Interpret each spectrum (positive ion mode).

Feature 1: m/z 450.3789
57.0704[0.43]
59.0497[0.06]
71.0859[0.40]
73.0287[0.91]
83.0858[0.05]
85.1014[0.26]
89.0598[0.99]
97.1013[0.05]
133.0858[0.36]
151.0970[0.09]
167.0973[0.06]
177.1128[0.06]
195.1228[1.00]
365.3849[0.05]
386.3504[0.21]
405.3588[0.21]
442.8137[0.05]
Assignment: C24H52NO6+; most likely C24H48O6 as [M+NH4]+. No structure assigned. Elutes at 353 s.
Ranked candidates for C24H48O6 [M+NH4]+: CCCCCCCCCCCCCCCOCCOCCOCCOCCOC=O (in silico), p=0.20; not listed, p=0.80
Peak assignments: 57.0704 = C4H9+; 59.0497 = C3H7O+; 71.0859 = C5H11+; 73.0287 = C3H5O2+; 83.0858 = C6H11+; 85.1014 = C6H13+; 97.1013 = C7H13+; 151.0970 = C6H15O4+; 195.1228 = C8H19O5+; 405.3588 = C23H49O5+ loss of CH3NO

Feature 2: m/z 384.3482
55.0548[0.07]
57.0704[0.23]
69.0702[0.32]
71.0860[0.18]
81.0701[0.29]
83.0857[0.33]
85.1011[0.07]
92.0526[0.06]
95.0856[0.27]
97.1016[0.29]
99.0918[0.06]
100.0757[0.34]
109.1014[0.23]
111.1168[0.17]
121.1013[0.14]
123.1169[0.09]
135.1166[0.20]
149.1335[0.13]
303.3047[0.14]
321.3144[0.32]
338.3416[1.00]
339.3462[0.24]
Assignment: C23H46NO3+; most likely C23H45NO3 as [M+H]+. No structure assigned. Elutes at 347 s.
Ranked candidates for C23H45NO3 [M+H]+: 23-amino-23-oxotricosanoic acid, NC(=O)CCCCCCCCCCCCCCCCCCCCCC(=O)O, p=0.24; not listed, p=0.76
Peak assignments: 55.0548 = C4H7+; 57.0704 = C4H9+; 69.0702 = C5H9+; 71.0860 = C5H11+; 81.0701 = C6H9+; 83.0857 = C6H11+; 85.1011 = C6H13+; 95.0856 = C7H11+; 97.1016 = C7H13+; 100.0757 = C5H10NO+; 109.1014 = C8H13+; 111.1168 = C8H15+; 121.1013 = C9H13+; 123.1169 = C9H15+; 135.1166 = C10H15+; 149.1335 = C11H17+; 303.3047 = C22H39+ loss of CH7NO3; 321.3144 = C22H41O+ loss of CH5NO2; 338.3416 = C22H44NO+ loss of CH2O2

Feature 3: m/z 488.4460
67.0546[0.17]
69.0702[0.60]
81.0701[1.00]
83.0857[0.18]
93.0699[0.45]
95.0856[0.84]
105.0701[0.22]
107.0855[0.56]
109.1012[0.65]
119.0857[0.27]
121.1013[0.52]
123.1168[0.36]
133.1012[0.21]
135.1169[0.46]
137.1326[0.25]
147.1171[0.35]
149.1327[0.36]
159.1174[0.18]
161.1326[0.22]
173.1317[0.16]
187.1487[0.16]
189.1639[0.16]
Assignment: C32H58NO2+; most likely C32H54O2 as [M+NH4]+. No structure assigned. Elutes at 350 s.
Peak assignments: 67.0546 = C5H7+; 69.0702 = C5H9+; 81.0701 = C6H9+; 83.0857 = C6H11+; 93.0699 = C7H9+; 95.0856 = C7H11+; 105.0701 = C8H9+; 107.0855 = C8H11+; 109.1012 = C8H13+; 119.0857 = C9H11+; 121.1013 = C9H13+; 123.1168 = C9H15+; 133.1012 = C10H13+; 135.1169 = C10H15+; 137.1326 = C10H17+; 147.1171 = C11H15+; 149.1327 = C11H17+; 159.1174 = C12H15+; 161.1326 = C12H17+; 173.1317 = C13H17+; 187.1487 = C14H19+; 189.1639 = C14H21+

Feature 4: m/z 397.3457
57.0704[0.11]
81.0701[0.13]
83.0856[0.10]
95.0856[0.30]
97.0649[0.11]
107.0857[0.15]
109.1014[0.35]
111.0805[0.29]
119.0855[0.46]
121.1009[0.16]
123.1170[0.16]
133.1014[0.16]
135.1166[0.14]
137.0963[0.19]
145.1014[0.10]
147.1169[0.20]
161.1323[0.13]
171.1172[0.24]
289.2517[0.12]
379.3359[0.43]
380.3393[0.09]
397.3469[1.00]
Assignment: The ion is C28H45O+. Likely class: Steroids and steroid derivatives. Elutes at 356 s.
Peak assignments: 57.0704 = C4H9+; 81.0701 = C6H9+; 83.0856 = C6H11+; 95.0856 = C7H11+; 97.0649 = C6H9O+; 107.0857 = C8H11+; 109.1014 = C8H13+; 111.0805 = C7H11O+; 119.0855 = C9H11+; 121.1009 = C9H13+; 123.1170 = C9H15+; 133.1014 = C10H13+; 135.1166 = C10H15+; 137.0963 = C9H13O+; 145.1014 = C11H13+; 147.1169 = C11H15+; 161.1323 = C12H17+; 171.1172 = C13H15+; 289.2517 = C20H33O+; 379.3359 = C28H43+ loss of H2O; 397.3469 = C28H45O+ (precursor)

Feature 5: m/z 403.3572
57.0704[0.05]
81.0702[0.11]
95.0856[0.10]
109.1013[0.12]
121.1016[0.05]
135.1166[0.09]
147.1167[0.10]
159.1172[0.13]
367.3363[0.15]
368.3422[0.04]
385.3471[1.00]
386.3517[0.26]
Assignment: Ion formula probably C27H47O2+. Elutes at 354 s.
Ranked candidates for C27H46O2 [M+H]+: 7alpha-Hydroxycholesterol, CC(C)CCCC(C)C1CCC2C3C(O)C=C4CC(O)CCC4(C)C3CCC12C, p=0.27; CC(C)CCCC(C)C1CCC2(O)C3CC=C4CC(O)CCC4(C)C3CCC12C, p=0.13; 5Alpha-Cholestan-3Beta-Ol-6-One, CC(C)CCCC(C)C1CCC2C3CC(=O)C4CC(O)CCC4(C)C3CCC12C, p=0.08; CCCCCCCCC1CCC2C3CC(=O)C4CC(O)CCC4(C)C3CCC12C, p=0.05; 5a-hydroxy-6-ketocholestane, CC(C)CCCC(C)C1CCC2C3CC(=O)C4(O)CCCCC4(C)C3CCC12C, p=0.03; not listed, p=0.44
Peak assignments: 57.0704 = C4H9+; 81.0702 = C6H9+; 95.0856 = C7H11+; 109.1013 = C8H13+; 121.1016 = C9H13+; 135.1166 = C10H15+; 147.1167 = C11H15+; 159.1172 = C12H15+; 367.3363 = C27H43+ loss of 2 H2O; 385.3471 = C27H45O+ loss of H2O

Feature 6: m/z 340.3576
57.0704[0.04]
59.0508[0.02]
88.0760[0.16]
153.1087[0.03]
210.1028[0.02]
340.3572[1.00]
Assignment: The ion is C22H46NO+. Elutes at 371 s.
Ranked candidates for C22H45NO [M+H]+: Docosanamide, CCCCCCCCCCCCCCCCCCCCCC(N)=O, p=0.24; 4-octadecylmorpholine, CCCCCCCCCCCCCCCCCCN1CCOCC1, p=0.10; 4-(16-methylheptadecyl)morpholine, CC(C)CCCCCCCCCCCCCCCN1CCOCC1, p=0.08; 2-methyl-N-octadecylpropanamide, CCCCCCCCCCCCCCCCCCNC(=O)C(C)C, p=0.05; not listed, p=0.53
Peak assignments: 57.0704 = C4H9+; 88.0760 = C4H10NO+; 340.3572 = C22H46NO+ (precursor)

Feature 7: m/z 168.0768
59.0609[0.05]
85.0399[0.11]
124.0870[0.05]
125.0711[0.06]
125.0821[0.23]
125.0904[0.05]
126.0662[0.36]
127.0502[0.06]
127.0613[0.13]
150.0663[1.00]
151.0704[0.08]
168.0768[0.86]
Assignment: C7H10N3O2+; most likely C7H9N3O2 as [M+H]+. No structure assigned. Elutes at 355 s.
Ranked candidates for C7H9N3O2 [M+H]+: N-(6-methoxypyrimidin-4-yl)acetamide, COc1cc(NC(C)=O)ncn1, p=0.06; CC(=O)c1c(N)nc(C)[nH]c1=O (in silico), p=0.04; N-(2-methyl-6-oxo-1H-pyrimidin-4-yl)acetamide, CC(=O)Nc1cc(=O)[nH]c(C)n1 (in silico), p=0.03; not listed, p=0.87
Peak assignments: 59.0609 = C2H7N2+; 85.0399 = C3H5N2O+ loss of C4H5NO; 124.0870 = C6H10N3+ loss of CO2; 125.0711 = C6H9N2O+ loss of HNCO; 126.0662 = C5H8N3O+ loss of C2H2O; 127.0502 = C5H7N2O2+ loss of C2H3N; 150.0663 = C7H8N3O+ loss of H2O; 168.0768 = C7H10N3O2+ (precursor)

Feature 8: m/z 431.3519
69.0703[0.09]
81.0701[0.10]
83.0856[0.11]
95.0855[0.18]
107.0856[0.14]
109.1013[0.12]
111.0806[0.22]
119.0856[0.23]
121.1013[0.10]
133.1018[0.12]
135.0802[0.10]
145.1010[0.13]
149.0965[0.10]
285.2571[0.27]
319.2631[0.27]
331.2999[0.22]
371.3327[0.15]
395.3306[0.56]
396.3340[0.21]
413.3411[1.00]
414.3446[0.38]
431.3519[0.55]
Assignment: The ion is C28H47O3+. Elutes at 359 s.
Peak assignments: 69.0703 = C5H9+; 81.0701 = C6H9+; 83.0856 = C6H11+; 95.0855 = C7H11+; 107.0856 = C8H11+; 109.1013 = C8H13+; 111.0806 = C7H11O+; 119.0856 = C9H11+; 121.1013 = C9H13+; 133.1018 = C10H13+; 135.0802 = C9H11O+; 145.1010 = C11H13+; 149.0965 = C10H13O+; 285.2571 = C21H33+; 319.2631 = C21H35O2+; 331.2999 = C23H39O+; 371.3327 = C26H43O+ loss of C2H4O2; 395.3306 = C28H43O+ loss of 2 H2O; 413.3411 = C28H45O2+ loss of H2O; 431.3519 = C28H47O3+ (precursor)

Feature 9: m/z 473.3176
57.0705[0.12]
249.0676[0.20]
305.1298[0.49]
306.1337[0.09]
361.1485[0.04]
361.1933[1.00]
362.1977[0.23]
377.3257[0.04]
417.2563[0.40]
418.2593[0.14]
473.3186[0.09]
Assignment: C29H46O3P+; most likely C29H45O3P as [M+H]+. No structure assigned. Elutes at 357 s.
Ranked candidates for C29H45O3P [M+H]+: CC(C)(C)c1ccc(OP(C)(=O)Oc2ccc(C(C)(C)C)cc2C(C)(C)C)c(C(C)(C)C)c1, p=0.25; bis(2,4-ditert-butylphenyl) methyl phosphite, COP(Oc1ccc(C(C)(C)C)cc1C(C)(C)C)Oc1ccc(C(C)(C)C)cc1C(C)(C)C, p=0.14; Cc1cc(C(C)(C)C)c(OP(O)Oc2ccc(C(C)(C)C)cc2C(C)(C)C)c(C(C)(C)C)c1, p=0.11; not listed, p=0.50
Peak assignments: 57.0705 = C4H9+; 249.0676 = C13H14O3P+; 305.1298 = C17H22O3P+; 361.1933 = C21H30O3P+; 417.2563 = C25H38O3P+ loss of C4H8; 473.3186 = C29H46O3P+ (precursor)

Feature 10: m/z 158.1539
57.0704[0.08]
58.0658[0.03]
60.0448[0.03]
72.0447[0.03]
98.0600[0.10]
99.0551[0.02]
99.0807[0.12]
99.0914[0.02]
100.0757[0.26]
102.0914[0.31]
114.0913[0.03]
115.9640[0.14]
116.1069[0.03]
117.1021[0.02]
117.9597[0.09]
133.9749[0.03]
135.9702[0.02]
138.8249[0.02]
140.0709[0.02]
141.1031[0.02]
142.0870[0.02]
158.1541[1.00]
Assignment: C9H20NO+; most likely C9H19NO as [M+H]+. No structure assigned. Elutes at 372 s.
Peak assignments: 57.0704 = C4H9+; 58.0658 = C3H8N+; 60.0448 = C2H6NO+ loss of C7H14; 72.0447 = C3H6NO+ loss of C6H14; 99.0807 = C6H11O+ loss of C3H9N; 100.0757 = C5H10NO+ loss of C4H10; 102.0914 = C5H12NO+ loss of C4H8; 114.0913 = C6H12NO+ loss of C3H8; 116.1069 = C6H14NO+ loss of C3H6; 158.1541 = C9H20NO+ (precursor)

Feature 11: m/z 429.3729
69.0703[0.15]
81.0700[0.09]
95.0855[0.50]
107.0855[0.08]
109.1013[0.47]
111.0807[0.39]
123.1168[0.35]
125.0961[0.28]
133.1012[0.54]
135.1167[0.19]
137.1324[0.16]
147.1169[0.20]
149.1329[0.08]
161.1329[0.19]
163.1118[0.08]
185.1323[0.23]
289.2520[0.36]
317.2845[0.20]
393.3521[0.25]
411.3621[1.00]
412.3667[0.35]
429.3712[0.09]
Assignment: The ion is C29H49O2+. Elutes at 361 s.
Peak assignments: 69.0703 = C5H9+; 81.0700 = C6H9+; 95.0855 = C7H11+; 107.0855 = C8H11+; 109.1013 = C8H13+; 111.0807 = C7H11O+; 123.1168 = C9H15+; 125.0961 = C8H13O+; 133.1012 = C10H13+; 135.1167 = C10H15+; 137.1324 = C10H17+; 147.1169 = C11H15+; 149.1329 = C11H17+; 161.1329 = C12H17+; 163.1118 = C11H15O+; 185.1323 = C14H17+; 289.2520 = C20H33O+; 317.2845 = C22H37O+; 393.3521 = C29H45+ loss of 2 H2O; 411.3621 = C29H47O+ loss of H2O; 429.3712 = C29H49O2+ (precursor)

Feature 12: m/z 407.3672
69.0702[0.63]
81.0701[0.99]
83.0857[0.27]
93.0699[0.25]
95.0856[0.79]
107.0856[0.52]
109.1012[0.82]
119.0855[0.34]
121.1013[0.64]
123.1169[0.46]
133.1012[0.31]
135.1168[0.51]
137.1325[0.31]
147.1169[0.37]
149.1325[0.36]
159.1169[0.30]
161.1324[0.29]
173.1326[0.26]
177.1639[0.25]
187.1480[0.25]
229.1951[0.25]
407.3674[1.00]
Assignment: The ion is C30H47+. Elutes at 350 s.
Peak assignments: 69.0702 = C5H9+; 81.0701 = C6H9+; 83.0857 = C6H11+; 93.0699 = C7H9+; 95.0856 = C7H11+; 107.0856 = C8H11+; 109.1012 = C8H13+; 119.0855 = C9H11+; 121.1013 = C9H13+; 123.1169 = C9H15+; 133.1012 = C10H13+; 135.1168 = C10H15+; 137.1325 = C10H17+; 147.1169 = C11H15+; 149.1325 = C11H17+; 159.1169 = C12H15+; 161.1324 = C12H17+; 173.1326 = C13H17+; 177.1639 = C13H21+; 187.1480 = C14H19+; 229.1951 = C17H25+; 407.3674 = C30H47+ (precursor)

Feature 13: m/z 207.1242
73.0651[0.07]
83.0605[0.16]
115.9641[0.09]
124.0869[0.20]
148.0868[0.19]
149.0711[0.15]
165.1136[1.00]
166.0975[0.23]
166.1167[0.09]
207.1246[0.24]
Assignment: C10H15N4O+; most likely C10H14N4O as [M+H]+. No structure assigned. Elutes at 376 s.
Peak assignments: 73.0651 = C4H9O+; 83.0605 = C4H7N2+; 124.0869 = C6H10N3+ loss of C4H5NO; 148.0868 = C8H10N3+ loss of C2H5NO; 149.0711 = C8H9N2O+ loss of C2H6N2; 165.1136 = C8H13N4+ loss of C2H2O; 166.0975 = C8H12N3O+ loss of C2H3N; 207.1246 = C10H15N4O+ (precursor)

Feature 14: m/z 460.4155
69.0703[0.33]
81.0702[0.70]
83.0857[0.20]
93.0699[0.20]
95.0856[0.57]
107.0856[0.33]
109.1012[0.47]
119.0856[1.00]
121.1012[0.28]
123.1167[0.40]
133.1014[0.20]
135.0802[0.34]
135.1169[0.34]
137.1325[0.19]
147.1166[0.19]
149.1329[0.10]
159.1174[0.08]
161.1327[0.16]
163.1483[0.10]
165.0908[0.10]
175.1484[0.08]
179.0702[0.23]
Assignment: C30H54NO2+; most likely C30H50O2 as [M+NH4]+. No structure assigned. Likely class: Prenol lipids. Elutes at 353 s.
Ranked candidates for C30H50O2 [M+NH4]+: diepoxysqualene, CC(=CCCC=C(C)CCC=C(C)CCC1OC1(C)C)CCC=C(C)CCC1OC1(C)C, p=0.20; CC(=CCCC=C(C)CCC1OC1(C)C)CCC=C(C)CCC=C(C)CCC1OC1(C)C, p=0.03; not listed, p=0.77
Peak assignments: 69.0703 = C5H9+; 81.0702 = C6H9+; 83.0857 = C6H11+; 93.0699 = C7H9+; 95.0856 = C7H11+; 107.0856 = C8H11+; 109.1012 = C8H13+; 119.0856 = C9H11+; 121.1012 = C9H13+; 123.1167 = C9H15+; 133.1014 = C10H13+; 135.0802 = C9H11O+; 135.1169 = C10H15+; 137.1325 = C10H17+; 147.1166 = C11H15+; 149.1329 = C11H17+; 159.1174 = C12H15+; 161.1327 = C12H17+; 163.1483 = C12H19+; 165.0908 = C10H13O2+; 175.1484 = C13H19+

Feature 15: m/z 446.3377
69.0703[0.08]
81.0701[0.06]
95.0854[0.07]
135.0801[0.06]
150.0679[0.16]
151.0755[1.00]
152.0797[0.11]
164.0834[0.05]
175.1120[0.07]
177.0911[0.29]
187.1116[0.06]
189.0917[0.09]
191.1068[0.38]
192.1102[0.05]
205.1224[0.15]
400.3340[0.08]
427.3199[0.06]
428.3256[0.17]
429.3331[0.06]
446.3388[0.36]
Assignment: Best formula C26H43N3O3 as [M+H]+; not identified further. Elutes at 359 s.
Peak assignments: 69.0703 = C5H9+; 81.0701 = C6H9+; 95.0854 = C7H11+; 135.0801 = C9H11O+; 150.0679 = C9H10O2+•; 151.0755 = C9H11O2+; 175.1120 = C12H15O+; 177.0911 = C11H13O2+; 187.1116 = C13H15O+; 189.0917 = C12H13O2+; 191.1068 = C12H15O2+; 205.1224 = C13H17O2+; 400.3340 = C25H42N3O+ loss of CH2O2; 428.3256 = C26H42N3O2+ loss of H2O; 446.3388 = C26H44N3O3+ (precursor)

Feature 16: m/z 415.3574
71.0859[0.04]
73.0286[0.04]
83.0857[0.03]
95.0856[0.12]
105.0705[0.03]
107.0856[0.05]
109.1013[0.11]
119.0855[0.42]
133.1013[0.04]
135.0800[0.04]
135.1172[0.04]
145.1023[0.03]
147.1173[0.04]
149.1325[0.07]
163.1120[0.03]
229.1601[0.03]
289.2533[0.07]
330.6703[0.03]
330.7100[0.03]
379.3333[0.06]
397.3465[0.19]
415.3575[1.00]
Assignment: Ion formula probably C28H47O2+. Elutes at 360 s.
Peak assignments: 71.0859 = C5H11+; 73.0286 = C3H5O2+; 83.0857 = C6H11+; 95.0856 = C7H11+; 105.0705 = C8H9+; 107.0856 = C8H11+; 109.1013 = C8H13+; 119.0855 = C9H11+; 133.1013 = C10H13+; 135.0800 = C9H11O+; 135.1172 = C10H15+; 145.1023 = C11H13+; 147.1173 = C11H15+; 149.1325 = C11H17+; 163.1120 = C11H15O+; 229.1601 = C16H21O+; 289.2533 = C20H33O+; 397.3465 = C28H45O+ loss of H2O; 415.3575 = C28H47O2+ (precursor)

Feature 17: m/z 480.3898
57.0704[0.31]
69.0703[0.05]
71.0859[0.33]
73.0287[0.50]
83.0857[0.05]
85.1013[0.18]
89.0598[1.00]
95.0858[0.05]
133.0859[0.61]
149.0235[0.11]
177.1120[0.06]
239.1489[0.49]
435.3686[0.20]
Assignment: C25H54NO7+; most likely C25H50O7 as [M+NH4]+. No structure assigned. Likely class: Carboxylic acids and derivatives. Elutes at 348 s.
Ranked candidates for C25H50O7 [M+NH4]+: CCCCCCCCCCCCCCOCCOCCOCCOCCOCCOC=O (in silico), p=0.11; CCCCCCCCCCCCCOCCOCCOCCOCCOCCOC(C)=O, p=0.05; not listed, p=0.84
Peak assignments: 57.0704 = C4H9+; 69.0703 = C5H9+; 71.0859 = C5H11+; 73.0287 = C3H5O2+; 83.0857 = C6H11+; 85.1013 = C6H13+; 95.0858 = C7H11+; 239.1489 = C10H23O6+; 435.3686 = C24H51O6+ loss of CH3NO

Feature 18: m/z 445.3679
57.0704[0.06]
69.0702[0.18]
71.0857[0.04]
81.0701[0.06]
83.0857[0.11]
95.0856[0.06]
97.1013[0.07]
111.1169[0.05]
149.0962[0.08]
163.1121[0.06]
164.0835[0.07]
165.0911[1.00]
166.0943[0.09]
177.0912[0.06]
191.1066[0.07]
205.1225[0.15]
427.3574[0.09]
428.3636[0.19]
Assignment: The ion is C29H49O3+. Elutes at 377 s.
Peak assignments: 57.0704 = C4H9+; 69.0702 = C5H9+; 71.0857 = C5H11+; 81.0701 = C6H9+; 83.0857 = C6H11+; 95.0856 = C7H11+; 97.1013 = C7H13+; 111.1169 = C8H15+; 149.0962 = C10H13O+; 163.1121 = C11H15O+; 165.0911 = C10H13O2+; 177.0912 = C11H13O2+; 191.1066 = C12H15O2+; 205.1225 = C13H17O2+; 427.3574 = C29H47O2+ loss of H2O; 428.3636 = C29H48O2+•

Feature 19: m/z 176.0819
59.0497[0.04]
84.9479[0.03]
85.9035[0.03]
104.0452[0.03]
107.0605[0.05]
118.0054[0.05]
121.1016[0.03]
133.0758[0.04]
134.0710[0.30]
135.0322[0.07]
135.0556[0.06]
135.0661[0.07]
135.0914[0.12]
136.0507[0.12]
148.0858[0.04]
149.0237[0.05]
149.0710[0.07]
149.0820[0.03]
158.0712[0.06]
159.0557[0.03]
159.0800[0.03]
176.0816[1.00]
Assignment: C9H10N3O+; most likely C9H9N3O as [M+H]+. No structure assigned. Elutes at 357 s.
Peak assignments: 59.0497 = C3H7O+; 107.0605 = C6H7N2+ loss of C3H3NO; 133.0758 = C8H9N2+ loss of HNCO; 134.0710 = C7H8N3+ loss of C2H2O; 135.0556 = C7H7N2O+ loss of C2H3N; 136.0507 = C6H6N3O+ loss of C3H4; 149.0710 = C8H9N2O+ loss of HCN; 158.0712 = C9H8N3+ loss of H2O; 159.0557 = C9H7N2O+ loss of NH3; 159.0800 = C9H9N3+•; 176.0816 = C9H10N3O+ (precursor)

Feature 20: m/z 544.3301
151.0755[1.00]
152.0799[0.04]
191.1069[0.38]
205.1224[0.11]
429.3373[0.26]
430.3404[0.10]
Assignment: C28H50NO7S+; most likely C28H46O7S as [M+NH4]+. No structure assigned. Elutes at 358 s.
Ranked candidates for C28H46O7S [M+NH4]+: Cc1c(OS(=O)(=O)O)cc2c(c1C)OC(C)(CCCC(C)CCCC(C)CCCC(C)C(=O)O)CC2 (in silico), p=0.20; Cc1c(OS(=O)(=O)O)cc2c(c1C)OC(C)(CCCCC(C)CCC(C)CCCC(C)C(=O)O)CC2, p=0.03; not listed, p=0.77
Peak assignments: 151.0755 = C9H11O2+; 191.1069 = C12H15O2+; 205.1224 = C13H17O2+; 429.3373 = C25H49O3S+

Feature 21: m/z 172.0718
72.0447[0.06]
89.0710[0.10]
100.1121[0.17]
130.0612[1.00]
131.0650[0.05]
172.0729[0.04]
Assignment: C6H10N3O3+; most likely C6H9N3O3 as [M+H]+. No structure assigned. Elutes at 362 s.
Ranked candidates for C6H9N3O3 [M+H]+: 1-[2-(nitromethylidene)imidazolidin-1-yl]ethanone, CC(=O)N1CCNC1=C[N+](=O)[O-], p=0.11; not listed, p=0.89
Peak assignments: 72.0447 = C3H6NO+; 89.0710 = C3H9N2O+ loss of C3HNO2; 130.0612 = C4H8N3O2+ loss of C2H2O; 172.0729 = C6H10N3O3+ (precursor)

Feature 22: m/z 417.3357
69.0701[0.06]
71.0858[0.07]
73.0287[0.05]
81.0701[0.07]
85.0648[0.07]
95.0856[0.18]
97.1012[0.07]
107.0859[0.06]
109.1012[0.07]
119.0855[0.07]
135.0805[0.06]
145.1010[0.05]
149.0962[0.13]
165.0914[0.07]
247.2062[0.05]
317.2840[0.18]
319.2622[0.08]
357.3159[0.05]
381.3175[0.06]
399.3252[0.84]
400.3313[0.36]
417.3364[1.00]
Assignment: The ion is C27H45O3+. Elutes at 352 s.
Peak assignments: 69.0701 = C5H9+; 71.0858 = C5H11+; 73.0287 = C3H5O2+; 81.0701 = C6H9+; 85.0648 = C5H9O+; 95.0856 = C7H11+; 97.1012 = C7H13+; 107.0859 = C8H11+; 109.1012 = C8H13+; 119.0855 = C9H11+; 135.0805 = C9H11O+; 145.1010 = C11H13+; 149.0962 = C10H13O+; 165.0914 = C10H13O2+; 247.2062 = C17H27O+; 317.2840 = C22H37O+; 319.2622 = C21H35O2+ loss of C6H10O; 357.3159 = C25H41O+ loss of C2H4O2; 381.3175 = C27H41O+ loss of 2 H2O; 399.3252 = C27H43O2+ loss of H2O; 417.3364 = C27H45O3+ (precursor)

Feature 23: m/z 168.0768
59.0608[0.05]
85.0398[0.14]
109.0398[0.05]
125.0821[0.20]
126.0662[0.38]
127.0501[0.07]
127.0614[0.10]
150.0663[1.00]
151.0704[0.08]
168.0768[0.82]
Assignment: C7H10N3O2+; most likely C7H9N3O2 as [M+H]+. No structure assigned. Elutes at 386 s.
Ranked candidates for C7H9N3O2 [M+H]+: N-(6-methoxypyrimidin-4-yl)acetamide, COc1cc(NC(C)=O)ncn1, p=0.06; CC(=O)c1c(N)nc(C)[nH]c1=O (in silico), p=0.04; N-(2-methyl-6-oxo-1H-pyrimidin-4-yl)acetamide, CC(=O)Nc1cc(=O)[nH]c(C)n1 (in silico), p=0.03; not listed, p=0.87
Peak assignments: 59.0608 = C2H7N2+; 85.0398 = C3H5N2O+ loss of C4H5NO; 109.0398 = C5H5N2O+ loss of C2H5NO; 126.0662 = C5H8N3O+ loss of C2H2O; 127.0501 = C5H7N2O2+ loss of C2H3N; 150.0663 = C7H8N3O+ loss of H2O; 168.0768 = C7H10N3O2+ (precursor)

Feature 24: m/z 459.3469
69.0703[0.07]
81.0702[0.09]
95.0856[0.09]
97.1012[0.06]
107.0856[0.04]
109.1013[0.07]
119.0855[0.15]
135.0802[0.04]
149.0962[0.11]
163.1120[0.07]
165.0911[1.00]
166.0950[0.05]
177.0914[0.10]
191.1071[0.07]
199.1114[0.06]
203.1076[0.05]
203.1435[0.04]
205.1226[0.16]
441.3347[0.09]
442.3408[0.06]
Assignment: The ion is C29H47O4+. Elutes at 366 s.
Peak assignments: 69.0703 = C5H9+; 81.0702 = C6H9+; 95.0856 = C7H11+; 97.1012 = C7H13+; 107.0856 = C8H11+; 109.1013 = C8H13+; 119.0855 = C9H11+; 135.0802 = C9H11O+; 149.0962 = C10H13O+; 163.1120 = C11H15O+; 165.0911 = C10H13O2+; 177.0914 = C11H13O2+; 191.1071 = C12H15O2+; 199.1114 = C14H15O+; 203.1076 = C13H15O2+; 203.1435 = C14H19O+; 205.1226 = C13H17O2+; 441.3347 = C29H45O3+ loss of H2O

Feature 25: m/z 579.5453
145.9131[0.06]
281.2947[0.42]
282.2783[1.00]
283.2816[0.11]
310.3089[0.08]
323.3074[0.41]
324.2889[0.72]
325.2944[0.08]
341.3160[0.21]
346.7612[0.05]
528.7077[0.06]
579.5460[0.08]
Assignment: C36H71N2O3+; most likely C36H70N2O3 as [M+H]+. No structure assigned. Elutes at 394 s.
Ranked candidates for C36H70N2O3 [M+H]+: CCCCCCCCCCCCCCCC(=O)NCCN(C(C)=O)C(=O)CCCCCCCCCCCCCCC (in silico), p=0.22; not listed, p=0.78
Peak assignments: 281.2947 = C18H37N2+; 282.2783 = C18H36NO+; 310.3089 = C20H40NO+; 323.3074 = C20H39N2O+; 324.2889 = C20H38NO2+; 341.3160 = C20H41N2O2+; 579.5460 = C36H71N2O3+ (precursor)

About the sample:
Species: Rattus norvegicus
MS platform: Q Exactive
Material: feces
Data set: ONR RatStudy
Keywords: Sleep Deprivation
Repository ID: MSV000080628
